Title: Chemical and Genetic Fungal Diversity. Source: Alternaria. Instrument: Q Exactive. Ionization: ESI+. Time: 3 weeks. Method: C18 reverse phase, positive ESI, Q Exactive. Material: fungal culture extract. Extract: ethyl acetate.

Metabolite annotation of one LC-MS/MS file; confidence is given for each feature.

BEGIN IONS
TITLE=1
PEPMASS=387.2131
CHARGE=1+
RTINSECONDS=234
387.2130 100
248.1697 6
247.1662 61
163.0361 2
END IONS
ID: C21H32NaO5+; most likely C21H32O5 as [M+Na]+. No structure assigned.
Chance of each structure for C21H32O5 [M+Na]+: Talarolutin B, CC1CC(=O)C2=C(O1)OC1(C)CCC3C(C)(C)C(O)CC(O)C3(C)C1C2 0.22; Tricycloalternarene 6a, CC(CCC(O)C(C)(C)O)C1=CCC2(C)OC3=C(CC12)C(=O)CCC3O 0.11; Tricycloalternarene E, CC(CO)CCCC(C)C1=CCC2(C)OC3=C(CC12O)C(=O)C(O)CC3 0.11; Tricycloalternarene 6b, CC(CCC(O)C(C)(C)O)C1=CCC2(C)OC3=C(CC12)C(=O)C(O)CC3 0.08; other 0.48
Peak formulas, by exact mass: 247.1662 C14H24NaO2+ (C7H8O3 lost); 387.2130 precursor

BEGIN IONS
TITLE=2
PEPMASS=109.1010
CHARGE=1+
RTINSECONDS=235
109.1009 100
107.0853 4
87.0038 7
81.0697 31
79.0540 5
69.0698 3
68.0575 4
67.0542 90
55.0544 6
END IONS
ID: Composition C8H13+; not identified further.
Peak formulas, by exact mass: 55.0544 C4H7+ (C4H6 lost); 67.0542 C5H7+ (C3H6 lost); 79.0540 C6H7+ (C2H6 lost); 81.0697 C6H9+ (C2H4 lost); 109.1009 precursor

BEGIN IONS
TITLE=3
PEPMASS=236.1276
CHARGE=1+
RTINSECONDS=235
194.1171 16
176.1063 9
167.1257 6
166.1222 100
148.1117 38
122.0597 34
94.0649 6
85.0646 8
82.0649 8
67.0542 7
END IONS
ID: Composition C13H18NO3+; not identified further.
Peak formulas, by exact mass: 67.0542 C5H7+ (C8H11NO3 lost); 82.0649 C5H8N+ (C8H10O3 lost); 85.0646 C5H9O+ (C8H9NO2 lost); 94.0649 C6H8N+ (C7H10O3 lost); 122.0597 C7H8NO+ (C6H10O2 lost); 148.1117 C10H14N+ (C3H4O3 lost); 166.1222 C10H16NO+ (C3H2O2 lost); 176.1063 C11H14NO+ (C2H4O2 lost); 194.1171 C11H16NO2+ (C2H2O lost)

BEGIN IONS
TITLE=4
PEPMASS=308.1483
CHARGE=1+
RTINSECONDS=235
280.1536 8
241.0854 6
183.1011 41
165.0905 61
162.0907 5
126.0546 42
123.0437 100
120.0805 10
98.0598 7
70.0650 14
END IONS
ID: Composition C16H22NO5+; not identified further.
Peak formulas, by exact mass: 70.0650 C4H8N+; 98.0598 C5H8NO+; 120.0805 C8H10N+ (C8H12O5 lost); 123.0437 C7H7O2+ (C9H15NO3 lost); 126.0546 C6H8NO2+ (C10H14O3 lost); 162.0907 C10H12NO+ (C6H10O4 lost); 165.0905 C10H13O2+ (C6H9NO3 lost); 183.1011 C10H15O3+ (C6H7NO2 lost); 241.0854 C15H13O3+ (CH9NO2 lost); 280.1536 C15H22NO4+ (CO lost)

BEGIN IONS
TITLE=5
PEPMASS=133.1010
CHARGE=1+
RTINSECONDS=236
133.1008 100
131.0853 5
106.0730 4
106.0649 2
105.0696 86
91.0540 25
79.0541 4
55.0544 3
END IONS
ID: Composition C10H13+; not identified further.
Peak formulas, by exact mass: 79.0541 C6H7+ (C4H6 lost); 91.0540 C7H7+ (C3H6 lost); 105.0696 C8H9+ (C2H4 lost); 133.1008 precursor

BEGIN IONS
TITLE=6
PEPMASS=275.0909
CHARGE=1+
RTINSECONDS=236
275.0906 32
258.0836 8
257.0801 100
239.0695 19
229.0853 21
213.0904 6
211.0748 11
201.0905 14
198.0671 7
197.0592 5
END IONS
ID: C15H15O5+; most likely C15H14O5 as [M+H]+. No structure assigned. Likely class: Benzopyrans.
Chance of each structure: Altenuene, COc1cc(O)c2c(c1)C1=CC(O)C(O)CC1(C)OC2=O as [M+H-H2O]+ 0.06; (R)Semivioxanthin, COc1cc(O)c2c(O)c3c(cc2c1)CC(C)OC3=O as [M+H]+ 0.05; COc1cc(O)c2c(c1)C1=CC(=O)CCC1(C)OC2=O as [M+H]+ (in silico) 0.03; other 0.86
Peak formulas, by exact mass: 197.0592 C13H9O2+ (C2H6O3 lost); 201.0905 C13H13O2+ (C2H2O3 lost); 211.0748 C14H11O2+ (CH2O2 + H2O lost); 213.0904 C14H13O2+ (CH2O3 lost); 229.0853 C14H13O3+ (CH2O2 lost); 239.0695 C15H11O3+ (2 H2O lost); 257.0801 C15H13O4+ (H2O lost); 275.0906 precursor

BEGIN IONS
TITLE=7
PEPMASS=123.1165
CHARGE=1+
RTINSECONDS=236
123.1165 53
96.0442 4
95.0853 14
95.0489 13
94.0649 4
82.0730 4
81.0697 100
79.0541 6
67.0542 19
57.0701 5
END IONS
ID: Composition C9H15+; not identified further.
Peak formulas, by exact mass: 57.0701 C4H9+ (C5H6 lost); 67.0542 C5H7+ (C4H8 lost); 79.0541 C6H7+ (C3H8 lost); 81.0697 C6H9+ (C3H6 lost); 95.0853 C7H11+ (C2H4 lost); 123.1165 precursor

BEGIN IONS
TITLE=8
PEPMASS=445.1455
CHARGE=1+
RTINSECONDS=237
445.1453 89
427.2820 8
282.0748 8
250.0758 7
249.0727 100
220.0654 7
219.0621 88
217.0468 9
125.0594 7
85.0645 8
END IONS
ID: C21H26NaO9+; most likely C21H26O9 as [M+Na]+. No structure assigned.
Peak formulas, by exact mass: 85.0645 C5H9O+; 125.0594 C7H9O2+; 217.0468 C10H10NaO4+; 219.0621 C10H12NaO4+; 249.0727 C11H14NaO5+ (C10H12O4 lost); 445.1453 precursor

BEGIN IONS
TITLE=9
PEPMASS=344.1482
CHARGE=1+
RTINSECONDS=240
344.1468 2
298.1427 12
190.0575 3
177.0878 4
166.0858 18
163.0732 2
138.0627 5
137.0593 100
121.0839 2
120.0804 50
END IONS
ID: C19H22NO5+; most likely C19H21NO5 as [M+H]+. No structure assigned.
Peak formulas, by exact mass: 120.0804 C8H10N+; 137.0593 C8H9O2+; 166.0858 C9H12NO2+ (C10H10O3 lost); 298.1427 C18H20NO3+ (CH2O2 lost); 344.1468 precursor

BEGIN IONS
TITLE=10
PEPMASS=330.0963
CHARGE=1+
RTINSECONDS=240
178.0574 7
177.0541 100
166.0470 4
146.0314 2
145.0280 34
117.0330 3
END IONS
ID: Composition C17H16NO6+; not identified further. Likely class: Cinnamic acids and derivatives.
Peak formulas, by exact mass: 145.0280 C9H5O2+ (C8H11NO4 lost); 177.0541 C10H9O3+ (C7H7NO3 lost)

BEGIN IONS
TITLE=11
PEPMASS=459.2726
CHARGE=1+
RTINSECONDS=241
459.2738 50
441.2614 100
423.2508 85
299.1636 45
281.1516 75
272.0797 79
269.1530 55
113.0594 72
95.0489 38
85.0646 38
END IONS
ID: Composition C27H39O6+; not identified further.
Peak formulas, by exact mass: 85.0646 C5H9O+; 95.0489 C6H7O+; 113.0594 C6H9O2+; 269.1530 C18H21O2+ (C9H18O4 lost); 299.1636 C19H23O3+ (C8H16O3 lost); 423.2508 C27H35O4+ (2 H2O lost); 441.2614 C27H37O5+ (H2O lost); 459.2738 precursor

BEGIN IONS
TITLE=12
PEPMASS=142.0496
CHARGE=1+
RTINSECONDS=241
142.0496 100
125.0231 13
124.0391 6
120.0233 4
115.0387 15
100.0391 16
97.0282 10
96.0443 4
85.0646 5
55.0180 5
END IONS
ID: Composition C6H8NO3+; not identified further.
Peak formulas, by exact mass: 55.0180 C3H3O+ (C3H5NO2 lost); 96.0443 C5H6NO+ (CH2O2 lost); 97.0282 C5H5O2+ (CH3NO lost); 100.0391 C4H6NO2+ (C2H2O lost); 115.0387 C5H7O3+ (HCN lost); 124.0391 C6H6NO2+ (H2O lost); 125.0231 C6H5O3+ (NH3 lost); 142.0496 precursor
